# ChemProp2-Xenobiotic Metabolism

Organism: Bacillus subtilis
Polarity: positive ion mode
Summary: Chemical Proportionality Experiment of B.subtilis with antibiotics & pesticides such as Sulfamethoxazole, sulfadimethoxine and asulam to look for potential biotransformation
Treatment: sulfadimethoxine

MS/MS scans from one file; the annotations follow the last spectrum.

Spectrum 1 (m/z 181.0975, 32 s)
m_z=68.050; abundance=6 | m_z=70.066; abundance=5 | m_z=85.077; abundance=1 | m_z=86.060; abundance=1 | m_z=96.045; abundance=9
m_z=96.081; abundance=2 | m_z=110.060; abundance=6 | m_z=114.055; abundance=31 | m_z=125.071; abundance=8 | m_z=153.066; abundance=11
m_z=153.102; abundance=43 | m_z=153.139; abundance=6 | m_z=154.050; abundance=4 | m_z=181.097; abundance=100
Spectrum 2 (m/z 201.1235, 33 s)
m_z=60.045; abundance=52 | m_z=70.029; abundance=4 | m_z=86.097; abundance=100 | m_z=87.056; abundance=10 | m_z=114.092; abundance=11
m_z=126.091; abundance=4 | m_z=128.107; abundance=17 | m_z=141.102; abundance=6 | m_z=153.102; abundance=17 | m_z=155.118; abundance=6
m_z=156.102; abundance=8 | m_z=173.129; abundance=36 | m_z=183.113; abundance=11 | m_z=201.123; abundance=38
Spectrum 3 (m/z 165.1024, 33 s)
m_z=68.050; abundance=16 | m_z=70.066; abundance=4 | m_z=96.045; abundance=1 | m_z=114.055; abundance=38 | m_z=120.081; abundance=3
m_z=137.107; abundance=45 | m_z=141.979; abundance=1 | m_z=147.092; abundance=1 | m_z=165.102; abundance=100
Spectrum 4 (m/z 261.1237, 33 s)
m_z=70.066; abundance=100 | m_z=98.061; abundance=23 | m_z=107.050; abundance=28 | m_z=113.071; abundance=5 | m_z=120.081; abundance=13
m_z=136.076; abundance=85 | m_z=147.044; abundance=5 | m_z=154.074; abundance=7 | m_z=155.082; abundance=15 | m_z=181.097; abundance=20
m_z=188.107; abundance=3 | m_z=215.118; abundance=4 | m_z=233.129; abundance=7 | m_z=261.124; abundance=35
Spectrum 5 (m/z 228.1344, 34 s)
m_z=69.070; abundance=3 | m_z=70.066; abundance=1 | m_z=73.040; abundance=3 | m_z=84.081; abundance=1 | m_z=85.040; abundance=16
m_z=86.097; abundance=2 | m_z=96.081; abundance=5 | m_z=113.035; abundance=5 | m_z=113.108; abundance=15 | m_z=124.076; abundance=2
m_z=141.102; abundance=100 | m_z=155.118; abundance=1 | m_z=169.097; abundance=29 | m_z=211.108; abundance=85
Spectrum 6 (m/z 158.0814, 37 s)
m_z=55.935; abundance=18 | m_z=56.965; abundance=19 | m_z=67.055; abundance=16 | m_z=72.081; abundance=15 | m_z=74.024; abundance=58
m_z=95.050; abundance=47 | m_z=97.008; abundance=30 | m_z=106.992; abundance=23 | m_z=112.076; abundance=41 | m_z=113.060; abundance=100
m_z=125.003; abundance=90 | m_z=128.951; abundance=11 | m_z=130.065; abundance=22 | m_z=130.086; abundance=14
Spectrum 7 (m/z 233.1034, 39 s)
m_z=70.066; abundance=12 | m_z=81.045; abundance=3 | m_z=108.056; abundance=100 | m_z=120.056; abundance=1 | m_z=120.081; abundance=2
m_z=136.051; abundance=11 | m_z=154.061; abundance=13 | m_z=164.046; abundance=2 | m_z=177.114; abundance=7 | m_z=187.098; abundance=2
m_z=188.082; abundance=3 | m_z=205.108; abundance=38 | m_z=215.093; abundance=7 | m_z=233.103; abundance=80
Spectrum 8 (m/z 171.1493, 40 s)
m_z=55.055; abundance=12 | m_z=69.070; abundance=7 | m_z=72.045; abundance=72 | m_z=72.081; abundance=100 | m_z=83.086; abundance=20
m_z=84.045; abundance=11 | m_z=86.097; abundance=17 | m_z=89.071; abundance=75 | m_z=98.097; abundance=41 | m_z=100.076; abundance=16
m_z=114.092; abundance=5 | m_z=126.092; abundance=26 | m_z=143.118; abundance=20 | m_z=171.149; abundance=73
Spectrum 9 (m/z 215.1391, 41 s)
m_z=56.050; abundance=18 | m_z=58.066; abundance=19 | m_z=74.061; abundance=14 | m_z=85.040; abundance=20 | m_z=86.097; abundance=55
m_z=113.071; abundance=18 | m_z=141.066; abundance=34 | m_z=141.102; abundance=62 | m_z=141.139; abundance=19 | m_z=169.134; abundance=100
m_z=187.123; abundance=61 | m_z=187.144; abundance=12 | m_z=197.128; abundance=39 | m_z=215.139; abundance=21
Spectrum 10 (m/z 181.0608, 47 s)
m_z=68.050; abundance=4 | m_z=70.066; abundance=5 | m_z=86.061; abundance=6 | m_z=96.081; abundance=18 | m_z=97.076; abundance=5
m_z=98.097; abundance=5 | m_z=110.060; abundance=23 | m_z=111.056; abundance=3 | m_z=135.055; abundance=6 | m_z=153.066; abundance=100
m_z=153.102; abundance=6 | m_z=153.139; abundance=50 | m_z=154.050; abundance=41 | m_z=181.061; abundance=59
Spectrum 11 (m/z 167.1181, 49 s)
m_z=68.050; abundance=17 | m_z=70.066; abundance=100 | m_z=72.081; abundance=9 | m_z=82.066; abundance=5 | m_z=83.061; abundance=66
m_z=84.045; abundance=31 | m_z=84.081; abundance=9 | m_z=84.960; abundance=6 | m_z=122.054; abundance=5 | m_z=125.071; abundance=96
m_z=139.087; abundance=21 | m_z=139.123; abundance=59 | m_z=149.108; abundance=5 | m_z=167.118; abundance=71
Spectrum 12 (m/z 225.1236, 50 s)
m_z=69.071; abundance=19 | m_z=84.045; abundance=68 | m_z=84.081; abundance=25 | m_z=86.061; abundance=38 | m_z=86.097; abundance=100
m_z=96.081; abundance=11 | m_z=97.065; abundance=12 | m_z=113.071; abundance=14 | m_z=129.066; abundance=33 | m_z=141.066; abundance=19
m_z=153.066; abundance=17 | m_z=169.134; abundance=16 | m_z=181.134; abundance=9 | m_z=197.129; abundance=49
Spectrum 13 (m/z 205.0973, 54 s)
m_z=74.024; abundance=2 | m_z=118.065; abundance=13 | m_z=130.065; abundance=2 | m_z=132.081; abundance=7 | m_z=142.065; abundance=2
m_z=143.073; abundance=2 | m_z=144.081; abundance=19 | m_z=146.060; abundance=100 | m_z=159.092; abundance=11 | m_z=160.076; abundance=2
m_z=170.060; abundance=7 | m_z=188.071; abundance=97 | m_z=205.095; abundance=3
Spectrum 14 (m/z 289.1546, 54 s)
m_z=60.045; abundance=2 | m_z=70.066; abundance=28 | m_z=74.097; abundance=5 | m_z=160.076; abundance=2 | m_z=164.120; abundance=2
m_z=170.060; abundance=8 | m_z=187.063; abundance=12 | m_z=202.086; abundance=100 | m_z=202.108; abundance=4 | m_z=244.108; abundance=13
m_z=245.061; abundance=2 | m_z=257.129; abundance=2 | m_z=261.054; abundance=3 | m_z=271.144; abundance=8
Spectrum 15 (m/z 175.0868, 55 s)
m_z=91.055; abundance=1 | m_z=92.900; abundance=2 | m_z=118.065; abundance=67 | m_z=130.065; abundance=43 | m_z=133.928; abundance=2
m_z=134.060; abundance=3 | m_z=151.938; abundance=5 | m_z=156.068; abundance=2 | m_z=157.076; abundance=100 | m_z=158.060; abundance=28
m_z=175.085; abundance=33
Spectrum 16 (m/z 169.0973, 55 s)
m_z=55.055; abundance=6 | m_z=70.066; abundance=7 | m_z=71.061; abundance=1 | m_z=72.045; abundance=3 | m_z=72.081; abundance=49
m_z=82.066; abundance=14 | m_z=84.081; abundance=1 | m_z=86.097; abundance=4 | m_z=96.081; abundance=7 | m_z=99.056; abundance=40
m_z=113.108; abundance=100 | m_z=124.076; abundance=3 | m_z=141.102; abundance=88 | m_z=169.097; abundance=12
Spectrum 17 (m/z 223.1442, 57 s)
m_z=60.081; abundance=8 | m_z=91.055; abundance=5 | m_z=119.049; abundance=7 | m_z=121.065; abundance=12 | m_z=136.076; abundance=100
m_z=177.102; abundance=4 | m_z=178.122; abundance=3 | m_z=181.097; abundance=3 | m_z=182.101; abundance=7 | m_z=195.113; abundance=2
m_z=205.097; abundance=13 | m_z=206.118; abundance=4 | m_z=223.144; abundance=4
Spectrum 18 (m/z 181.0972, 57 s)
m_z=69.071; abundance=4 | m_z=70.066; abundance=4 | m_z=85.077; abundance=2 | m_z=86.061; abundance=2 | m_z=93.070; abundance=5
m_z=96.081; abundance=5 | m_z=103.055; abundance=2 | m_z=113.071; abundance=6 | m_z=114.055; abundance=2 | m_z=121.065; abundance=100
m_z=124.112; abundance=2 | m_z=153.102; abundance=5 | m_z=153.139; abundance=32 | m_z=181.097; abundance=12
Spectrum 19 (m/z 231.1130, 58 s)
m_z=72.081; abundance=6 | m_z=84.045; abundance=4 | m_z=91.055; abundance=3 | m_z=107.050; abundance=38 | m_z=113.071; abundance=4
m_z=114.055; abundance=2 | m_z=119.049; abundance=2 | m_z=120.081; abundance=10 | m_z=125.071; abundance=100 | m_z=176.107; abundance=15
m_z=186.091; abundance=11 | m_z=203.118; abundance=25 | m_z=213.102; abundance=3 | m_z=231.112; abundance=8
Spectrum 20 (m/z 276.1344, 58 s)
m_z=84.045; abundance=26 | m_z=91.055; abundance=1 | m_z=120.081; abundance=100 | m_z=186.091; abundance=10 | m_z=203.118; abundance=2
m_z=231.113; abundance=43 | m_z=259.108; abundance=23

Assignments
1 (181.0975): Composition C9H13N2O2+; not identified further.
Annotated peaks: 68.050 C4H6N+ | 70.066 C4H8N+ | 96.045 C5H6NO+ | 96.081 C6H10N+ | 110.060 C6H8NO+ | 114.055 C5H8NO2+ | 125.071 C6H9N2O+ | 153.066 C7H9N2O2+ | 153.102 C8H13N2O+ | 181.097 precursor
2 (201.1235): C9H17N2O3+; most likely C9H16N2O3 as [M+H]+. No structure assigned. Likely class: Carboxylic acids and derivatives. Estimated probability 0.90.
Annotated peaks: 60.045 C2H6NO+ | 70.029 C3H4NO+ | 86.097 C5H12N+ | 87.056 C3H7N2O+ | 114.092 C6H12NO+ | 126.091 C7H12NO+ | 128.107 C7H14NO+ | 141.102 C7H13N2O+ | 153.102 C8H13N2O+ | 155.118 C8H15N2O+ | 156.102 C8H14NO2+ | 173.129 C8H17N2O2+ | 183.113 C9H15N2O2+ | 201.123 precursor
Candidates, with the chance of each: CC(C)CC1N=C(O)C(CO)N=C1O as [M+H]+, p=0.30 | Cyclo-(Ile-Ser), CCC(C)C1NC(=O)C(CO)NC1=O as [M+H]+, p=0.14 | Serylleucine, CC(C)CC(NC(=O)C(N)CO)C(=O)O as [M+H-H2O]+, p=0.05 | none of these, p=0.51
3 (165.1024): Composition C9H13N2O+; not identified further.
Annotated peaks: 68.050 C4H6N+ | 70.066 C4H8N+ | 120.081 C8H10N+ | 137.107 C8H13N2+ | 165.102 precursor
4 (261.1237): cyclo(tyrosyl-prolyl), C14H16N2O3, [M+H]+, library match (level 2). SMILES C12CCCN1C(=O)C(Cc1ccc(O)cc1)N=C2O. (Organic acids and derivatives > Carboxylic acids and derivatives).
Annotated peaks: 70.066 C4H8N+ pyrrolinium (proline/pyrrolidine immonium) | 98.061 C5H8NO+ | 107.050 C7H7O+ hydroxybenzyl | 113.071 C5H9N2O+ | 136.076 C8H10NO+ tyrosine immonium | 147.044 C9H7O2+ | 155.082 C7H11N2O2+ | 188.107 C12H14NO+ | 233.129 C13H17N2O2+ | 261.124 precursor
5 (228.1344): C10H18N3O3+; most likely C10H17N3O3 as [M+H]+. No structure assigned. Likely class: Carboxylic acids and derivatives.
Annotated peaks: 85.040 C3H5N2O+ | 96.081 C6H10N+ | 113.035 C4H5N2O2+ | 113.108 C6H13N2+ | 141.102 C7H13N2O+ | 169.097 C8H13N2O2+ | 211.108 C10H15N2O3+
Candidates for C10H17N3O3 [M+H]+, with the chance of each: Cordycedipeptide A, CCC(C)C1NC(=O)C(CC(N)=O)NC1=O, p=0.39 | CC(C)CC1NC(=O)C(CC(N)=O)NC1=O, p=0.20 | none of these, p=0.41
6 (158.0814): Composition C7H12NO3+; not identified further. Estimated probability 0.98.
Annotated peaks: 67.055 C5H7+ | 72.081 C4H10N+ | 74.024 C2H4NO2+ | 95.050 C6H7O+ | 112.076 C6H10NO+ | 113.060 C6H9O2+ | 130.086 C6H12NO2+
7 (233.1034): C11H13N4O2+; most likely C11H12N4O2 as [M+H]+. No structure assigned. Likely class: Carboxylic acids and derivatives.
Annotated peaks: 70.066 C4H8N+ | 108.056 C5H6N3+ | 136.051 C6H6N3O+ | 154.061 C6H8N3O2+ | 205.108 C10H13N4O+ | 215.093 C11H11N4O+ | 233.103 precursor
Candidates for C11H12N4O2 [M+H]+, with the chance of each: O=C1C(=Cc2cnc[nH]2)N=C(O)C2CCCN12 (in silico), p=0.21 | none of these, p=0.79
8 (171.1493): C9H19N2O+; most likely C9H18N2O as [M+H]+. No structure assigned.
Annotated peaks: 55.055 C4H7+ | 69.070 C5H9+ | 72.045 C3H6NO+ | 72.081 C4H10N+ | 83.086 C6H11+ | 84.045 C4H6NO+ | 86.097 C5H12N+ | 89.071 C3H9N2O+ | 98.097 C6H12N+ | 100.076 C5H10NO+ | 114.092 C6H12NO+ | 126.092 C7H12NO+ | 143.118 C7H15N2O+ | 171.149 precursor
Candidates for C9H18N2O [M+H]+, with the chance of each: 3-Cyclohexyl-1,1-dimethylurea, CN(C)C(=O)NC1CCCCC1, p=0.17 | none of these, p=0.83
9 (215.1391): C10H19N2O3+; most likely C10H18N2O3 as [M+H]+. No structure assigned. Estimated probability 0.97.
Annotated peaks: 56.050 C3H6N+ | 58.066 C3H8N+ | 74.061 C3H8NO+ | 85.040 C3H5N2O+ | 86.097 C5H12N+ | 113.071 C5H9N2O+ | 141.066 C6H9N2O2+ | 141.102 C7H13N2O+ | 141.139 C8H17N2+ | 169.134 C9H17N2O+ | 187.144 C9H19N2O2+ | 197.128 C10H17N2O2+ | 215.139 precursor
Candidates for C10H18N2O3 [M+H]+, with the chance of each: CC(C)CC1NC(=O)C(C(C)O)NC1=O, p=0.16 | 3-butan-2-yl-6-(1-hydroxyethyl)piperazine-2,5-dione, CCC(C)C1NC(=O)C(C(C)O)NC1=O (in silico), p=0.10 | none of these, p=0.74
10 (181.0608): Composition C8H9N2O3+; not identified further. Estimated probability 0.99.
Annotated peaks: 97.076 C5H9N2+ | 110.060 C6H8NO+ | 135.055 C7H7N2O+ | 153.066 C7H9N2O2+ | 154.050 C7H8NO3+ | 181.061 precursor
11 (167.1181): Composition C9H15N2O+; not identified further. Possibly formed in the source. Estimated probability 1.00.
Annotated peaks: 68.050 C4H6N+ | 70.066 C4H8N+ | 72.081 C4H10N+ | 82.066 C5H8N+ | 83.061 C4H7N2+ | 84.045 C4H6NO+ | 84.081 C5H10N+ | 125.071 C6H9N2O+ | 139.087 C7H11N2O+ | 139.123 C8H15N2+ | 149.108 C9H13N2+ | 167.118 precursor
12 (225.1236): Composition C11H17N2O3+; not identified further. Estimated probability 0.97.
Annotated peaks: 69.071 C5H9+ | 84.045 C4H6NO+ | 84.081 C5H10N+ | 86.061 C4H8NO+ | 86.097 C5H12N+ | 96.081 C6H10N+ | 97.065 C6H9O+ | 113.071 C5H9N2O+ | 129.066 C5H9N2O2+ | 141.066 C6H9N2O2+ | 153.066 C7H9N2O2+ | 169.134 C9H17N2O+ | 181.134 C10H17N2O+ | 197.129 C10H17N2O2+
13 (205.0973): Tryptophan, C11H12N2O2, [M+H]+, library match (level 2). SMILES NC(Cc1c[nH]c2ccccc12)C(=O)O Alternative with the same formula: O=C(O)CNCc1c[nH]c2ccccc12. Belongs to Organoheterocyclic compounds > Indoles and derivatives.
Annotated peaks: 74.024 C2H4NO2+ | 118.065 C8H8N+ | 130.065 C9H8N+ | 132.081 C9H10N+ | 142.065 C10H8N+ | 144.081 C10H10N+ | 146.060 C9H8NO+ | 159.092 C10H11N2+ | 160.076 C10H10NO+ | 170.060 C11H8NO+ | 188.071 C11H10NO2+ | 205.095 precursor
14 (289.1546): Ion C16H21N2O3+; neutral C16H20N2O3, RDBE 8; structure open.
Annotated peaks: 70.066 C4H8N+ | 74.097 C4H12N+ | 170.060 C11H8NO+ | 187.063 C11H9NO2+• | 202.086 C12H12NO2+ | 271.144 C16H19N2O2+
15 (175.0868): C10H11N2O+; most likely C10H10N2O as [M+H]+. No structure assigned.
Annotated peaks: 118.065 C8H8N+ | 130.065 C9H8N+ | 157.076 C10H9N2+ | 158.060 C10H8NO+ | 175.085 precursor
Candidates for C10H10N2O [M+H]+, with the chance of each: 2-amino-1-(1H-indol-3-yl)ethanone, NCC(=O)c1c[nH]c2ccccc12, p=0.33 | none of these, p=0.67
16 (169.0973): Composition C8H13N2O2+; not identified further. Estimated probability 1.00.
Annotated peaks: 55.055 C4H7+ | 70.066 C4H8N+ | 72.081 C4H10N+ | 82.066 C5H8N+ | 86.097 C5H12N+ | 96.081 C6H10N+ | 99.056 C4H7N2O+ | 113.108 C6H13N2+ | 141.102 C7H13N2O+ | 169.097 precursor
Candidates for C8H12N2O2 [M+H]+, with the chance of each: Cyclo-(dehydroAla-l-Val), C=C1NC(=O)C(C(C)C)NC1=O, p=0.35 | 3-(2-methylpropylidene)piperazine-2,5-dione, CC(C)C=C1NC(=O)CNC1=O, p=0.05 | Cyclo(-Ala-Pro), CC1N=C(O)C2CCCN2C1=O, p=0.03 | none of these, p=0.57
17 (223.1442): Composition C12H19N2O2+; not identified further. Likely class: Carboxylic acids and derivatives.
Annotated peaks: 60.081 C3H10N+ | 91.055 C7H7+ | 119.049 C8H7O+ | 121.065 C8H9O+ | 136.076 C8H10NO+ | 206.118 C12H16NO2+ | 223.144 precursor
18 (181.0972): Composition C9H13N2O2+; not identified further.
Annotated peaks: 70.066 C4H8N+ | 93.070 C7H9+ | 96.081 C6H10N+ | 113.071 C5H9N2O+ | 121.065 C8H9O+ | 153.102 C8H13N2O+ | 181.097 precursor
19 (231.1130): Composition C13H15N2O2+; not identified further. Possibly formed in the source.
Annotated peaks: 72.081 C4H10N+ | 84.045 C4H6NO+ | 107.050 C7H7O+ | 120.081 C8H10N+ | 125.071 C6H9N2O+ | 176.107 C11H14NO+ | 186.091 C12H12NO+ | 203.118 C12H15N2O+ | 231.112 precursor
20 (276.1344): Composition C14H18N3O3+; not identified further. Likely class: Carboxylic acids and derivatives.
Annotated peaks: 84.045 C4H6NO+ | 120.081 C8H10N+ | 186.091 C12H12NO+ | 231.113 C13H15N2O2+ | 259.108 C14H15N2O3+
Candidates for C14H17N3O3 [M+H]+, with the chance of each: Cyclo(S-Phe-S-Gln), NC(=O)CCC1NC(=O)C(Cc2ccccc2)NC1=O, p=0.30 | none of these, p=0.70
